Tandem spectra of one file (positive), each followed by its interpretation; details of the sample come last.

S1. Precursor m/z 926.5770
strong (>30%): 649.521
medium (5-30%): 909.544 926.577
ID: PI 40:7, C49H81O13P, [M+NH4]+; phosphatidylinositol by its class-specific fragments. Retention time: 5.3 min.
Fragment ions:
m/z 909.544 C49H82O13P+ (NH3 lost)
m/z 926.577 C49H85NO13P+ (precursor)

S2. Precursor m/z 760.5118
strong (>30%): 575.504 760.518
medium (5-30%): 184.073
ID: PS 34:2, C40H74NO10P, [M+H]+; phosphatidylserine by its class-specific fragments. Retention time: 5.3 min.
Fragment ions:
m/z 575.504 C37H67O4+
m/z 760.518 C40H75NO10P+ (precursor)

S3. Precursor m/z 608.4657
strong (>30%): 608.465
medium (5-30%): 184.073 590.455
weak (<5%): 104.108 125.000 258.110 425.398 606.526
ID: LPC 24:0, C32H66NO7P, [M+H]+; lysophosphatidylcholine by its class-specific fragments. The spectrum gives chain length, not branching or attachment site. Retention time: 5.1 min.
Fragment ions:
m/z 125.000 C2H6O4P+
m/z 184.073 C5H15NO4P+
m/z 425.398 C27H53O3+
m/z 590.455 C32H65NO6P+ (H2O lost)
m/z 608.465 C32H67NO7P+ (precursor)

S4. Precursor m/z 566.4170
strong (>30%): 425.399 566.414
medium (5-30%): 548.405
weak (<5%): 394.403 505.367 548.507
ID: lysophosphatidylethanolamine; LPE 24:0; C29H60NO7P; [M+H]+. Retention time: 5.3 min.
Fragment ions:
m/z 394.403 C26H52NO+
m/z 425.399 C27H53O3+
m/z 505.367 C27H54O6P+ (C2H7NO lost)
m/z 548.405 C29H59NO6P+ (H2O lost)
m/z 566.414 C29H61NO7P+ (precursor)

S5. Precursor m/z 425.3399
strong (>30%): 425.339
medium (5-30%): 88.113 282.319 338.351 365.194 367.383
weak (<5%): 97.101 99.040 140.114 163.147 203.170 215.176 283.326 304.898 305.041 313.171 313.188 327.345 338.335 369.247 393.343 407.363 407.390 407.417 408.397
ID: No annotation. Retention time: 5.1 min.

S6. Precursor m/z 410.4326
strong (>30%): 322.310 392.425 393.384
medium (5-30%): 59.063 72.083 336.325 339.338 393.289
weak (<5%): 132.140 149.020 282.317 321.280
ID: Not annotated. Retention time: 5.4 min.

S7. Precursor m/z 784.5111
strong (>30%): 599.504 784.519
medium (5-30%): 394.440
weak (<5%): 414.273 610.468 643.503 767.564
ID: Level 3: PS 36:4 | C42H74NO10P | [M+H]+. Retention time: 5.1 min.
Fragment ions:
m/z 394.440 C27H56N+
m/z 599.504 C39H67O4+
m/z 610.468 C35H64NO7+
m/z 784.519 C42H75NO10P+ (precursor)

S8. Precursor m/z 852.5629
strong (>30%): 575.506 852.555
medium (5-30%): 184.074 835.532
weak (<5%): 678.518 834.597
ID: Ion formula C43H83NO13P+; adduct and structure open. Estimated probability 0.97. Retention time: 5.3 min.
Fragment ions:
m/z 184.074 C5H15NO4P+
m/z 835.532 C43H80O13P+ (NH3 lost)
m/z 852.555 C43H83NO13P+ (precursor)

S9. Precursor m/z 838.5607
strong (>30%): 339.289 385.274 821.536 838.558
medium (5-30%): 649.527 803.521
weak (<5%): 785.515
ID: Best ion formula, uncertain: C46H81NO10P+. Retention time: 5.1 min.
Fragment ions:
m/z 339.289 C21H39O3+
m/z 385.274 C25H37O3+
m/z 803.521 C46H76O9P+ (H2O + NH3 lost)
m/z 821.536 C46H78O10P+ (NH3 lost)
m/z 838.558 C46H81NO10P+ (precursor)

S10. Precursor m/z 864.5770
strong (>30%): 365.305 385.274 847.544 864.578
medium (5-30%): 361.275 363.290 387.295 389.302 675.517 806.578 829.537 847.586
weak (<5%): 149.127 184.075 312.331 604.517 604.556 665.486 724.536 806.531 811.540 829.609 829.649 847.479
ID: Ion formula C48H83NO10P+; adduct and structure open. Estimated probability 0.91. Retention time: 5.3 min.
Fragment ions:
m/z 361.275 C23H37O3+
m/z 363.290 C23H39O3+
m/z 365.305 C23H41O3+
m/z 387.295 C28H37N+•
m/z 389.302 C25H41O3+
m/z 604.517 C34H70NO7+
m/z 675.517 C41H71O7+
m/z 806.531 C45H77NO9P+ (C3H6O lost)
m/z 829.537 C48H78O9P+ (H2O + NH3 lost)
m/z 847.544 C48H80O10P+ (NH3 lost)
m/z 864.578 C48H83NO10P+ (precursor)

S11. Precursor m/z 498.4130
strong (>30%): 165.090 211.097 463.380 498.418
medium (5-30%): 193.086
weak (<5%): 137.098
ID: Ion C29H56NO5+, likely [M+NH4]+ of C29H52O5; structure open. Estimated probability 0.98. Retention time: 5.5 min.
Fragment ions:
m/z 165.090 C10H13O2+
m/z 193.086 C11H13O3+
m/z 211.097 C11H15O4+
m/z 463.380 C29H51O4+ (H2O + NH3 lost)
m/z 498.418 C29H56NO5+ (precursor)

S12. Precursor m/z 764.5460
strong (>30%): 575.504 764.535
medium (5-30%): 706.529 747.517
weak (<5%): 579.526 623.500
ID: [M+NH4]+ of PG 34:2, C40H75O10P (rule-based lipid annotation). Sum composition; the individual chains are not resolved. Retention time: 5.4 min.
Fragment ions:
m/z 575.504 C37H67O4+
m/z 747.517 C40H76O10P+ (NH3 lost)
m/z 764.535 C40H79NO10P+ (precursor)

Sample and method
Organism: Mus musculus
Study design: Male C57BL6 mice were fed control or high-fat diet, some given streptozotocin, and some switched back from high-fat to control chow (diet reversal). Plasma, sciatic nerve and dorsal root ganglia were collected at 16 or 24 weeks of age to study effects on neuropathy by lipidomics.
Strain: C57BL/6
Material: dorsal root ganglia
Time: 24 weeks of age
Treatment: high-fat diet
Dataset: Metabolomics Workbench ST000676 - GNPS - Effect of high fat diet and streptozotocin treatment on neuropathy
